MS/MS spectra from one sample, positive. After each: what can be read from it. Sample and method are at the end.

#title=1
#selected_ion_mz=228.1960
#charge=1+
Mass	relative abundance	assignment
101.9400	0.113
101.9649	0.282
105.0698	0.195	C8H9+
109.1013	1.000	C8H13+
119.0850	0.142	C9H11+
133.1006	0.282	C10H13+ (loss of C3H13NO2)
145.9294	0.238
147.1157	0.135
149.1320	0.132	C11H17+ (loss of C2H9NO2)
175.1484	0.270	C13H19+ (loss of 2 H2O + NH3)
Assignment: The ion is C13H26NO2+. Retention time: 399 s.

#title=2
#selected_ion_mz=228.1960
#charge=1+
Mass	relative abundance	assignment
101.9645	0.183
105.0695	0.140	C8H9+
107.0854	0.183	C8H11+
109.1013	1.000	C8H13+
119.0855	0.288	C9H11+
123.1173	0.122	C9H15+
133.1018	0.324	C10H13+ (loss of C3H13NO2)
145.9288	0.213
147.1159	0.134	C11H15+ (loss of C2H11NO2)
175.1478	0.267	C13H19+ (loss of 2 H2O + NH3)
Assignment: The ion is C13H26NO2+. Retention time: 394 s.

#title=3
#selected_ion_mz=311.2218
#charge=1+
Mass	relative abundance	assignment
105.0703	0.266	C8H9+
107.0853	0.281	C8H11+
119.0857	0.470	C9H11+
121.1011	0.362	C9H13+
135.1166	0.278	C10H15+
159.1174	0.291	C12H15+
161.1323	1.000	C12H17+
175.1481	0.283	C13H19+
177.1627	0.225	C13H21+
201.1637	0.363	C15H21+
Assignment: The ion is C18H31O4+. Retention time: 324 s.

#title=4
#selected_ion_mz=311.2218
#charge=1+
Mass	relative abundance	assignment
105.0694	0.243	C8H9+
107.0855	0.453	C8H11+
119.0855	0.622	C9H11+
121.1013	0.414	C9H13+
159.1166	0.241	C12H15+
161.1325	1.000	C12H17+
175.1472	0.241	C13H19+
177.1637	0.297	C13H21+
201.1640	0.439	C15H21+
219.1740	0.258	C15H23O+ (loss of C3H8O3)
Assignment: The ion is C18H31O4+. Retention time: 340 s.

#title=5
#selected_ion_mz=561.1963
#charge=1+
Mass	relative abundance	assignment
117.0547	0.196	C5H9O3+
347.0923	0.134
409.1281	0.137	C23H21O7+
421.1293	0.260
423.1436	0.110	C24H23O7+
427.1391	0.213	C23H23O8+
451.1398	0.448	C25H23O8+
469.1503	0.107	C25H25O9+ (loss of C3H8O3)
525.1752	1.000	C28H29O10+ (loss of 2 H2O)
543.1836	0.104	C28H31O11+ (loss of H2O)
Assignment: C28H33O12+; most likely C28H32O12 as [M+H]+. No structure assigned. Retention time: 327 s.

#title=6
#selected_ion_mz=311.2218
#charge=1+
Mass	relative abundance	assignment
107.0853	0.404	C8H11+
109.1013	0.219	C8H13+
119.0851	0.438	C9H11+
121.1010	0.408	C9H13+
145.1013	0.229	C11H13+
159.1163	0.319	C12H15+
161.1321	1.000	C12H17+
175.1482	0.243	C13H19+
177.1632	0.325	C13H21+
201.1640	0.403	C15H21+
Assignment: The ion is C18H31O4+. Retention time: 335 s.

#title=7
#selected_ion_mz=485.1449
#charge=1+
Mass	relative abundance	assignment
337.0702	0.259	C19H13O6+
339.0867	0.260	C19H15O6+
363.0848	0.132	C21H15O6+
381.0970	0.264	C21H17O7+
387.0863	0.109	C23H15O6+ (loss of C2H10O4)
405.0953	0.078	C23H17O7+ (loss of C2H8O3)
423.1081	0.086	C23H19O8+ (loss of C2H6O2)
425.1250	0.072
467.1345	0.370	C25H23O9+ (loss of H2O)
485.1444	1.000	precursor
Assignment: The ion is C25H25O10+. Retention time: 271 s.

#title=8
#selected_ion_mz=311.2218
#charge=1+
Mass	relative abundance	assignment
107.0856	0.305	C8H11+
109.1011	0.251	C8H13+
119.0851	0.410	C9H11+
121.1006	0.437	C9H13+
145.1009	0.202	C11H13+
159.1161	0.361	C12H15+
161.1323	1.000	C12H17+
175.1470	0.236	C13H19+
177.1643	0.380	C13H21+
201.1648	0.435
Assignment: The ion is C18H31O4+. Retention time: 339 s.

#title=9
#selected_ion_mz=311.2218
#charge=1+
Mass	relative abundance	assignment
107.0856	0.365	C8H11+
109.1010	0.257	C8H13+
119.0854	0.451	C9H11+
121.1011	0.532	C9H13+
145.1008	0.282	C11H13+
159.1168	0.355	C12H15+
161.1323	1.000	C12H17+
175.1480	0.289	C13H19+
177.1636	0.345	C13H21+
201.1635	0.491	C15H21+
Assignment: The ion is C18H31O4+. Retention time: 336 s.

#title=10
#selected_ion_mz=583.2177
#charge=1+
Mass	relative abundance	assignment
115.0756	0.059	C6H11O2+
339.0879	0.052
423.1479	0.074
433.1253	0.057
451.1401	0.374	C25H23O8+
469.1496	0.517	C25H25O9+
523.1957	0.062	C29H31O9+ (loss of C2H4O2)
537.2121	0.087	C30H33O9+ (loss of CH2O2)
565.2079	0.202	C31H33O10+ (loss of H2O)
583.2183	1.000	precursor
Assignment: C31H35O11+; most likely C31H34O11 as [M+H]+. No structure assigned. Retention time: 308 s.

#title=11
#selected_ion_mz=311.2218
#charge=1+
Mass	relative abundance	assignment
105.0696	0.261	C8H9+
107.0850	0.305	C8H11+
119.0848	0.429	C9H11+
121.1013	0.495	C9H13+
135.1170	0.226	C10H15+
145.1004	0.231	C11H13+
159.1166	0.283	C12H15+
161.1326	1.000	C12H17+
177.1636	0.282	C13H21+
201.1638	0.473	C15H21+
Assignment: The ion is C18H31O4+. Retention time: 333 s.

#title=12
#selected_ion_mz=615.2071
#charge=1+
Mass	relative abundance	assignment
111.0436	0.166	C6H7O2+
347.0939	0.147
365.1024	0.256	C21H17O6+
389.1006	0.322	C23H17O6+
407.1133	0.148	C23H19O7+
497.1441	0.263	C26H25O10+
537.1716	0.146
561.1747	0.222	C31H29O10+ (loss of 3 H2O)
579.1852	0.296	C31H31O11+ (loss of 2 H2O)
597.1958	1.000	C31H33O12+ (loss of H2O)
Assignment: C31H35O13+; most likely C31H34O13 as [M+H]+. No structure assigned. Retention time: 375 s.

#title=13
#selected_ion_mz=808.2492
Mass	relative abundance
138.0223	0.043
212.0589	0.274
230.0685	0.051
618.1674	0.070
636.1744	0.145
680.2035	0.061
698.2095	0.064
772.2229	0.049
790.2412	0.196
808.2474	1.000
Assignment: Not annotated. Retention time: 401 s.

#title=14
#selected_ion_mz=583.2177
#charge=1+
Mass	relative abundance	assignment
115.0750	0.062	C6H11O2+
389.1026	0.042	C23H17O6+
423.1433	0.086	C24H23O7+
433.1285	0.095	C25H21O7+
451.1400	0.354	C25H23O8+
469.1491	0.570	C25H25O9+
523.1965	0.097	C29H31O9+ (loss of C2H4O2)
537.2117	0.085	C30H33O9+ (loss of CH2O2)
565.2050	0.162	C31H33O10+ (loss of H2O)
583.2173	1.000	precursor
Assignment: C31H35O11+; most likely C31H34O11 as [M+H]+. No structure assigned. Retention time: 305 s.

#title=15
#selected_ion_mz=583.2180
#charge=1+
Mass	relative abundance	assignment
115.0751	0.052	C6H11O2+
339.0874	0.038	C19H15O6+
423.1434	0.064	C24H23O7+
433.1266	0.088	C25H21O7+
451.1387	0.354	C25H23O8+
469.1491	0.463	C25H25O9+
523.1961	0.097	C29H31O9+ (loss of C2H4O2)
537.2113	0.070	C30H33O9+ (loss of CH2O2)
565.2064	0.187	C31H33O10+ (loss of H2O)
583.2166	1.000	precursor
Assignment: C31H35O11+; most likely C31H34O11 as [M+H]+. No structure assigned. Retention time: 341 s.

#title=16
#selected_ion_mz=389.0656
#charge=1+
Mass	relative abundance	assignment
319.0601	0.019	C19H11O5+ (loss of C3H2O2)
328.0360	0.016
331.0244	0.117
343.0624	0.013
346.0475	0.386
347.0559	0.130	C20H11O6+ (loss of C2H2O)
361.0707	0.109	C21H13O6+ (loss of CO)
371.0559	0.056
389.0660	1.000	precursor
Assignment: The ion is C22H13O7+. Retention time: 297 s.

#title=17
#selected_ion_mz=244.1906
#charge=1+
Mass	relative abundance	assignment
107.0853	0.404	C8H11+
111.0798	0.099	C7H11O+
121.1010	0.280	C9H13+
131.0859	0.109	C10H11+
163.1481	0.455	C12H19+ (loss of CH7NO3)
173.1330	0.137	C13H17+ (loss of H9NO3)
180.1744	1.000	C12H22N+ (loss of CH2O2 + H2O)
181.1593	0.160	C12H21O+ (loss of CH5NO2)
208.1695	0.490	C13H22NO+ (loss of 2 H2O)
226.1799	0.129	C13H24NO2+ (loss of H2O)
Assignment: C13H26NO3+; most likely C13H25NO3 as [M+H]+. No structure assigned. Likely class: Fatty Acyls. Retention time: 357 s.
Candidates for C13H25NO3 [M+H]+, with the chance of each: 0.18 13-amino-13-oxotridecanoic acid, NC(=O)CCCCCCCCCCCC(=O)O (in silico); 0.03 12-(methylamino)-12-oxododecanoic acid, CNC(=O)CCCCCCCCCCC(=O)O; 0.79 other

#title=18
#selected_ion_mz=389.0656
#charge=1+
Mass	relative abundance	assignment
303.0280	0.025
319.0621	0.021
328.0363	0.026
331.0236	0.118
346.0470	0.391
347.0546	0.138	C20H11O6+ (loss of C2H2O)
361.0708	0.139	C21H13O6+ (loss of CO)
371.0563	0.053
389.0659	1.000	precursor
Assignment: The ion is C22H13O7+. Retention time: 294 s.

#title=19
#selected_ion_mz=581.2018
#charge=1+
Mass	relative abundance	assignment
365.1051	0.064
389.1042	0.091
415.1202	0.078
433.1275	0.171	C25H21O7+
451.1390	0.178	C25H23O8+
469.1487	0.179	C25H25O9+
521.1835	0.122
535.1968	0.261	C30H31O9+ (loss of CH2O2)
563.1898	0.477	C31H31O10+ (loss of H2O)
581.2008	1.000	precursor
Assignment: The ion is C31H33O11+. Another ion of the same compound would help confirm this. Retention time: 336 s.

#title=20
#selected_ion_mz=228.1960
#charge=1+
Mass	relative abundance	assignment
100.9542	0.129
101.9393	0.155
101.9639	0.286
105.0693	0.185	C8H9+
109.1007	1.000	C8H13+
119.0847	0.253	C9H11+
123.1164	0.180	C9H15+
133.1011	0.435	C10H13+ (loss of C3H13NO2)
145.9287	0.262
175.1476	0.309	C13H19+ (loss of 2 H2O + NH3)
Assignment: The ion is C13H26NO2+. Retention time: 394 s.

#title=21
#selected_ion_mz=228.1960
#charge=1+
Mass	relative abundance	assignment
100.9575	0.175
101.9641	0.091
105.0702	0.165	C8H9+
109.1009	1.000	C8H13+
119.0851	0.170	C9H11+
123.1169	0.137	C9H15+
133.1012	0.317	C10H13+ (loss of C3H13NO2)
145.9301	0.195
147.1159	0.112	C11H15+ (loss of C2H11NO2)
175.1477	0.119	C13H19+ (loss of 2 H2O + NH3)
Assignment: The ion is C13H26NO2+. Retention time: 395 s.

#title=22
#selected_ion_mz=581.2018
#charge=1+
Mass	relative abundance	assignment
365.1006	0.049	C21H17O6+
387.1196	0.058
415.1184	0.093	C25H19O6+
433.1274	0.136	C25H21O7+
451.1360	0.117
469.1501	0.157	C25H25O9+
521.1802	0.088	C29H29O9+ (loss of C2H4O2)
535.1982	0.200	C30H31O9+ (loss of CH2O2)
563.1910	0.377	C31H31O10+ (loss of H2O)
581.2024	1.000	precursor
Assignment: The ion is C31H33O11+. Another ion of the same compound would help confirm this. Retention time: 337 s.

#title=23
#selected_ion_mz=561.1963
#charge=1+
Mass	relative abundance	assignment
117.0545	0.201	C5H9O3+
347.0918	0.135
409.1286	0.171	C23H21O7+
421.1285	0.255
423.1457	0.154
427.1382	0.249	C23H23O8+
451.1391	0.457	C25H23O8+
469.1474	0.125	C25H25O9+ (loss of C3H8O3)
525.1754	1.000	C28H29O10+ (loss of 2 H2O)
543.1845	0.126	C28H31O11+ (loss of H2O)
Assignment: C28H33O12+; most likely C28H32O12 as [M+H]+. No structure assigned. Retention time: 325 s.

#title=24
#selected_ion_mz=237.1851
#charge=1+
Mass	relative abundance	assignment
105.0696	0.596	C8H9+
107.0859	0.454	C8H11+
113.0961	0.699	C7H13O+
119.0858	0.629	C9H11+
121.1014	0.730	C9H13+
133.1013	0.321	C10H13+
145.1013	0.429
159.1161	0.481	C12H15+ (loss of C3H10O2)
161.1324	1.000	C12H17+ (loss of C3H8O2)
201.1651	0.330
Assignment: C15H25O2+; most likely C15H24O2 as [M+H]+. No structure assigned. Retention time: 358 s.

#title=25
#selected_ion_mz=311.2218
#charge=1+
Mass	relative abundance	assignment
105.0697	0.279	C8H9+
107.0857	0.492	C8H11+
119.0851	0.274	C9H11+
121.1013	0.390	C9H13+
135.1165	0.285	C10H15+
145.1010	0.212	C11H13+
159.1163	0.271	C12H15+
161.1325	1.000	C12H17+
177.1641	0.241	C13H21+
201.1643	0.375	C15H21+
Assignment: The ion is C18H31O4+. Retention time: 332 s.

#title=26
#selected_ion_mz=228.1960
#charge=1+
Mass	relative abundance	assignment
101.9636	0.179
105.0697	0.168	C8H9+
109.1012	1.000	C8H13+
119.0865	0.251
123.1169	0.118	C9H15+
133.1016	0.346	C10H13+ (loss of C3H13NO2)
137.0947	0.101
145.9294	0.301
147.1184	0.150
175.1478	0.269	C13H19+ (loss of 2 H2O + NH3)
Assignment: The ion is C13H26NO2+. Retention time: 397 s.

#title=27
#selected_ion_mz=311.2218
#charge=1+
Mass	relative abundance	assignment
107.0857	0.323	C8H11+
119.0858	0.304	C9H11+
121.1009	0.282	C9H13+
133.1004	0.311	C10H13+
145.1006	0.231	C11H13+
159.1170	0.243	C12H15+
161.1323	1.000	C12H17+
175.1484	0.214	C13H19+
177.1630	0.229	C13H21+
201.1639	0.395	C15H21+
Assignment: The ion is C18H31O4+. Retention time: 325 s.

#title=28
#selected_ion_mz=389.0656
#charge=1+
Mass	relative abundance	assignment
319.0628	0.032
328.0369	0.017
331.0239	0.153
343.0613	0.027	C21H11O5+ (loss of CH2O2)
346.0467	0.430
347.0562	0.125	C20H11O6+ (loss of C2H2O)
361.0698	0.117	C21H13O6+ (loss of CO)
371.0545	0.087
389.0656	1.000	precursor
Assignment: The ion is C22H13O7+. Retention time: 298 s.

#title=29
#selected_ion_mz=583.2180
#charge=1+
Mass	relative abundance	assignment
365.1019	0.042	C21H17O6+
423.1430	0.071	C24H23O7+
433.1282	0.072	C25H21O7+
451.1383	0.320	C25H23O8+
469.1493	0.479	C25H25O9+
523.1940	0.077	C29H31O9+ (loss of C2H4O2)
537.2117	0.052	C30H33O9+ (loss of CH2O2)
541.2082	0.049	C29H33O10+ (loss of C2H2O)
565.2075	0.151	C31H33O10+ (loss of H2O)
583.2174	1.000	precursor
Assignment: The ion is C31H35O11+. Retention time: 343 s.

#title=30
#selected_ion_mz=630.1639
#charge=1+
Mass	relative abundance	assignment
130.0501	0.201	C5H8NO3+
421.0738	0.106	C20H18FO7S+
483.1108	0.062
501.1228	0.216	C22H26FO10S+
507.1118	0.075
508.1040	0.112
526.1135	0.161	C26H21FNO10+
594.1459	0.111	C27H29FNO11S+ (loss of 2 H2O)
612.1519	0.205	C27H31FNO12S+ (loss of H2O)
630.1640	1.000	precursor
Assignment: The ion is best explained as C27H33FNO13S+. Retention time: 318 s.

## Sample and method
Species: Streptomyces sp. MBT84
Instrument: Shimadzu 9030 QTOF mass spectrometer
Study design: Streptomyces sp. MBT84 was grown on minimal medium agar with or without catechol to test whether catechol elicits expression of biosynthetic gene clusters. Extracts were profiled by LC-MS/MS and molecular networking, alongside medium blanks.
Medium: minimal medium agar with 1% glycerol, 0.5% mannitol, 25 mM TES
Time: 5 days
Material: agar culture extract
Treatment: control (no catechol)
Data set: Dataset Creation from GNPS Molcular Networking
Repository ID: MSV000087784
